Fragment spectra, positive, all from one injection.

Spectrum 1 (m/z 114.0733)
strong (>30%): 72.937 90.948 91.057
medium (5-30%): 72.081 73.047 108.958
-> Unassigned. It comes off at 6.8 min.

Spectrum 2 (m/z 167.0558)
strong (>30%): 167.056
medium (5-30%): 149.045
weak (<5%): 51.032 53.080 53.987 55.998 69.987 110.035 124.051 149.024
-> Likely formula C6H6N4O2 ([M+H]+, ion C6H7N4O2+). It comes off at 6.9 min.
Ranked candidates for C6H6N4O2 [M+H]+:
- 0.30 3-Methylxanthine, Cn1c(=O)[nH]c(=O)c2[nH]cnc21
- 0.05 7-methylxanthine, Cn1cnc2nc(O)nc(O)c21
- 0.65 other
Annotated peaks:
- m/z 110.035 C4H4N3O+ (C2H3NO lost)
- m/z 124.051 C5H6N3O+ (HNCO lost)
- m/z 149.045 C6H5N4O+ (H2O lost)
- m/z 167.056 precursor

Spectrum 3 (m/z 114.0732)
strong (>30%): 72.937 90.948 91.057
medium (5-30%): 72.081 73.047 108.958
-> Unknown. It comes off at 6.9 min.

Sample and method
Organism or sample type: Homo sapiens
Treatment: vegan diet
Method: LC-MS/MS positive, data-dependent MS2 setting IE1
Extract: lyophilized
Material: stool
Study: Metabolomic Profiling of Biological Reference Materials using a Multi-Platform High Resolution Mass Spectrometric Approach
Keywords: Metabolomics, Biofluid
MassIVE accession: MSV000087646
